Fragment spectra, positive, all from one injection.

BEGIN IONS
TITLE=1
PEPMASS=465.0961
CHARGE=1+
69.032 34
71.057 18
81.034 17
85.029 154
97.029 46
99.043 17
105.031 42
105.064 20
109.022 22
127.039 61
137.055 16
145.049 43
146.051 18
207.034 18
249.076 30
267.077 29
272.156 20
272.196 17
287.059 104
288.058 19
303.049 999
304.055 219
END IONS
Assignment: Composition C21H21O12+; not identified further. Retention 5.9 min.
Peaks: m/z 85.029 C4H5O2+; m/z 97.029 C5H5O2+; m/z 127.039 C6H7O3+; m/z 145.049 C6H9O4+; m/z 303.049 C15H11O7+ (C6H10O5 lost)

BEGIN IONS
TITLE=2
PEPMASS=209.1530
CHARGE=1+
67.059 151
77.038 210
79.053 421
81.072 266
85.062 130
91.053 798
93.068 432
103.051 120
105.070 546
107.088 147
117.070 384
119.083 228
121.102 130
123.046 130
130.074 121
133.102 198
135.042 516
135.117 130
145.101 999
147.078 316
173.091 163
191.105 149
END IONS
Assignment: Composition C13H21O2+; not identified further. Retention 13.9 min.
Peaks: m/z 77.038 C6H5+ (C7H16O2 lost); m/z 79.053 C6H7+ (C7H14O2 lost); m/z 91.053 C7H7+ (C6H14O2 lost); m/z 93.068 C7H9+ (C6H12O2 lost); m/z 105.070 C8H9+ (C5H12O2 lost); m/z 121.102 C9H13+ (C4H8O2 lost); m/z 133.102 C10H13+ (C3H8O2 lost); m/z 135.117 C10H15+ (C3H6O2 lost); m/z 145.101 C11H13+ (C2H8O2 lost)

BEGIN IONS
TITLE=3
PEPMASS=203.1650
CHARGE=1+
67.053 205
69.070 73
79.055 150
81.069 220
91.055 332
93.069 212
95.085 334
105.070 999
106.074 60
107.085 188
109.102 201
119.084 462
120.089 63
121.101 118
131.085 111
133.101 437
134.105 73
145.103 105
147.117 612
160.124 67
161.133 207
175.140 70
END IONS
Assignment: Composition C11H23O3+; not identified further. Retention 16.0 min.
Peaks: m/z 67.053 C5H7+ (C6H16O3 lost); m/z 69.070 C5H9+ (C6H14O3 lost); m/z 79.055 C6H7+ (C5H16O3 lost); m/z 81.069 C6H9+ (C5H14O3 lost); m/z 91.055 C7H7+ (C4H16O3 lost); m/z 93.069 C7H9+ (C4H14O3 lost); m/z 95.085 C7H11+ (C4H12O3 lost); m/z 105.070 C8H9+ (C3H14O3 lost); m/z 107.085 C8H11+ (C3H12O3 lost); m/z 109.102 C8H13+ (C3H10O3 lost); m/z 119.084 C9H11+ (C2H12O3 lost); m/z 121.101 C9H13+ (C2H10O3 lost); m/z 133.101 C10H13+ (CH10O3 lost)

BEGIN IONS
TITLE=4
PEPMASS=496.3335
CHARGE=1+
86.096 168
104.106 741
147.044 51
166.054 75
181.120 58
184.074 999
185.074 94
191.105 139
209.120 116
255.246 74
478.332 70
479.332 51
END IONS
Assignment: Composition C24H51NO7P+; not identified further. Likely class: Glycerophospholipids. Retention 16.2 min.
Peaks: m/z 86.096 C5H12N+; m/z 104.106 C5H14NO+; m/z 147.044 C9H7O2+; m/z 181.120 C11H17O2+; m/z 191.105 C12H15O2+; m/z 478.332 C24H49NO6P+ (H2O lost)

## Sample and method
Organism: Eremophila aureivisca
MS platform: micrOTOF-Q II
Sample: material: leaf extract; phylogenetic clade: h; setting: eremean
Project: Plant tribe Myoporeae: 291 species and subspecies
